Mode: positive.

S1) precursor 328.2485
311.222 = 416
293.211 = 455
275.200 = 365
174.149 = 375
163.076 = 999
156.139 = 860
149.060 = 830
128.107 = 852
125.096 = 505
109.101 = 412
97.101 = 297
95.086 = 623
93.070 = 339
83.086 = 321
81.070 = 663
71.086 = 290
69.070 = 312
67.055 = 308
The ion is C18H34NO4+. (p = 1.00). RT = 4.0 min.
Peaks: 67.055 C5H7+; 69.070 C5H9+; 71.086 C5H11+; 81.070 C6H9+; 83.086 C6H11+; 93.070 C7H9+; 95.086 C7H11+; 97.101 C7H13+; 109.101 C8H13+; 125.096 C8H13O+; 149.060 C9H9O2+ (C9H25NO2 lost); 156.139 C9H18NO+ (C9H16O3 lost); 163.076 C10H11O2+ (C8H23NO2 lost); 174.149 C9H20NO2+ (C9H14O2 lost); 275.200 C18H27O2+ (2 H2O + NH3 lost); 293.211 C18H29O3+ (H2O + NH3 lost); 311.222 C18H31O4+ (NH3 lost)

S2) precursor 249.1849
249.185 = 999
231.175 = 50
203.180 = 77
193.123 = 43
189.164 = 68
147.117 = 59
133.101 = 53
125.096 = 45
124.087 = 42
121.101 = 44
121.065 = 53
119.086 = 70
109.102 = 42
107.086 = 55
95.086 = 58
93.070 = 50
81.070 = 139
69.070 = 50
The ion is C16H25O2+. (p = 1.00). RT = 4.0 min.
Peaks: 69.070 C5H9+ (C11H16O2 lost); 81.070 C6H9+ (C10H16O2 lost); 93.070 C7H9+ (C9H16O2 lost); 95.086 C7H11+ (C9H14O2 lost); 107.086 C8H11+ (C8H14O2 lost); 109.102 C8H13+ (C8H12O2 lost); 119.086 C9H11+ (C7H14O2 lost); 121.065 C8H9O+ (C8H16O lost); 121.101 C9H13+ (C7H12O2 lost); 125.096 C8H13O+ (C8H12O lost); 133.101 C10H13+ (C6H12O2 lost); 147.117 C11H15+ (C5H10O2 lost); 189.164 C14H21+ (C2H4O2 lost); 193.123 C12H17O2+ (C4H8 lost); 203.180 C15H23+ (CH2O2 lost); 231.175 C16H23O+ (H2O lost); 249.185 C16H25O2+ (precursor)

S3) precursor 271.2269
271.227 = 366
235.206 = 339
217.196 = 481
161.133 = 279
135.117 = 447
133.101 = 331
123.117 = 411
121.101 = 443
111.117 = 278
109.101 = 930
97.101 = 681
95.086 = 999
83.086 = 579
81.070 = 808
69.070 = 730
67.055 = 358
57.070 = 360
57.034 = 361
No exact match. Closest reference: FA 18:2;O ([M+H]+ 297.2424), shifted by -26.0157 (-C2H2). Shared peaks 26, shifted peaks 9. So [M+H]+ of C16H30O3. Suggests C2H2 fewer. The formula is firmer than the structure. RT = 4.1 min.
Peaks: 57.034 C3H5O+; 57.070 C4H9+; 67.055 C5H7+; 69.070 C5H9+; 81.070 C6H9+ (C10H22O3 lost); 83.086 C6H11+ (C10H20O3 lost); 95.086 C7H11+ (C9H20O3 lost); 97.101 C7H13+ (C9H18O3 lost); 109.101 C8H13+ (C8H18O3 lost); 111.117 C8H15+ (C8H16O3 lost); 121.101 C9H13+ (C7H18O3 lost); 123.117 C9H15+ (C7H16O3 lost); 133.101 C10H13+ (C6H18O3 lost); 135.117 C10H15+ (C6H16O3 lost); 217.196 C16H25+ (3 H2O lost); 235.206 C16H27O+ (2 H2O lost); 271.227 C16H31O3+ (precursor)

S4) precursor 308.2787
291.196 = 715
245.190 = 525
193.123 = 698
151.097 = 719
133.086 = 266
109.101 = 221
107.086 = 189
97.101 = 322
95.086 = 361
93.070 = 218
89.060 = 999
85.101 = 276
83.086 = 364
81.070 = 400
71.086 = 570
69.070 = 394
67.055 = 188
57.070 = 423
Ion C16H38NO4+, likely [M+NH4]+ of C16H34O4; structure open. Class: Organooxygen compounds. (p = 0.92). RT = 4.1 min.
Chance of each structure for C16H34O4 [M+NH4]+: 2-[2-(2-decoxyethoxy)ethoxy]ethanol, CCCCCCCCCCOCCOCCOCCO (0.10); 2-[2-[2-(7-methylnonoxy)ethoxy]ethoxy]ethanol, CCC(C)CCCCCCOCCOCCOCCO (0.04); 2-[2-[2-(3-methylnonoxy)ethoxy]ethoxy]ethanol, CCCCCCC(C)CCOCCOCCOCCO (0.04); 2-[2-[2-(8-methylnonoxy)ethoxy]ethoxy]ethanol, CC(C)CCCCCCCOCCOCCOCCO (0.03); 2-[2-[2-(2-methylnonoxy)ethoxy]ethoxy]ethanol, CCCCCCCC(C)COCCOCCOCCO (0.03); other (0.76)
Peaks: 57.070 C4H9+; 67.055 C5H7+; 69.070 C5H9+; 71.086 C5H11+; 81.070 C6H9+; 83.086 C6H11+; 85.101 C6H13+; 93.070 C7H9+; 95.086 C7H11+; 97.101 C7H13+; 107.086 C8H11+; 109.101 C8H13+ (C8H25NO4 lost); 151.097 C6H15O4+ (C10H23N lost)

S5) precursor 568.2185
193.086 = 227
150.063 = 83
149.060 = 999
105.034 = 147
Ion C30H34NO10+, likely [M+NH4]+ of C30H30O10; structure open. (p = 0.99). RT = 4.2 min.
Chance of each structure for C30H30O10 [M+NH4]+: O=C(OCCOCCOC(=O)c1ccccc1C(=O)OCCOCCOC(=O)c1ccccc1)c1ccccc1 (in silico) (0.19); other (0.81)
Peaks: 105.034 C7H5O+; 149.060 C9H9O2+; 193.086 C11H13O3+

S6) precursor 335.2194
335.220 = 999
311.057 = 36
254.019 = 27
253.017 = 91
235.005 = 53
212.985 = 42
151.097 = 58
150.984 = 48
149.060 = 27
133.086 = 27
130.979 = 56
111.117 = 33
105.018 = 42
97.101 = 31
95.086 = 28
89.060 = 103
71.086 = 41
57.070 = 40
Ion C18H32NaO4+, likely [M+Na]+ of C18H32O4; structure open. (p = 0.92). RT = 4.2 min.
Peaks: 57.070 C4H9+; 71.086 C5H11+; 95.086 C7H11+; 97.101 C7H13+; 105.018 C3H5O4+; 111.117 C8H15+; 149.060 C9H9O2+ (C9H23NaO2 lost); 151.097 C6H15O4+ (C12H17Na lost); 335.220 C18H32NaO4+ (precursor)

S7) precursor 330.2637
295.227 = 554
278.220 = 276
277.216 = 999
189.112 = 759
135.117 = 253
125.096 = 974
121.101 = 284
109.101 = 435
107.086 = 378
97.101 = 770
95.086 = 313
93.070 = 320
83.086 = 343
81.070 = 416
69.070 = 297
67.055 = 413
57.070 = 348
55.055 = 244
Ion C18H36NO4+, likely [M+NH4]+ of C18H32O4; structure open. (p = 0.95). RT = 4.2 min.
Peaks: 55.055 C4H7+; 57.070 C4H9+; 67.055 C5H7+; 69.070 C5H9+; 81.070 C6H9+; 83.086 C6H11+; 93.070 C7H9+; 95.086 C7H11+; 97.101 C7H13+; 107.086 C8H11+; 109.101 C8H13+; 121.101 C9H13+; 125.096 C8H13O+; 135.117 C10H15+ (C8H21NO4 lost); 189.112 C9H17O4+ (C9H19N lost); 277.216 C18H29O2+ (2 H2O + NH3 lost); 295.227 C18H31O3+ (H2O + NH3 lost)

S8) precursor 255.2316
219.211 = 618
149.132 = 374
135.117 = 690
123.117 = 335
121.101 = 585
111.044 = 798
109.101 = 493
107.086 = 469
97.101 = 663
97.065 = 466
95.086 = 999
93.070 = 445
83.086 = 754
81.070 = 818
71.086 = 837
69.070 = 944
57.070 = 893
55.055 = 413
The ion is C16H31O2+. Class: Fatty Acyls. (p = 1.00). RT = 4.2 min.
Peaks: 55.055 C4H7+; 57.070 C4H9+ (C12H22O2 lost); 69.070 C5H9+ (C11H22O2 lost); 71.086 C5H11+ (C11H20O2 lost); 81.070 C6H9+ (C10H22O2 lost); 83.086 C6H11+ (C10H20O2 lost); 93.070 C7H9+ (C9H22O2 lost); 95.086 C7H11+ (C9H20O2 lost); 97.065 C6H9O+ (C10H22O lost); 97.101 C7H13+ (C9H18O2 lost); 107.086 C8H11+ (C8H20O2 lost); 109.101 C8H13+ (C8H18O2 lost); 121.101 C9H13+ (C7H18O2 lost); 123.117 C9H15+ (C7H16O2 lost); 135.117 C10H15+ (C6H16O2 lost); 219.211 C16H27+ (2 H2O lost)

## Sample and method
Species: Homo sapiens
Instrument: Q Exactive
Material: arm skin swab
Time: day 6
Method: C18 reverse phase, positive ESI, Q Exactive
Extract: ethanol-water (9:1)
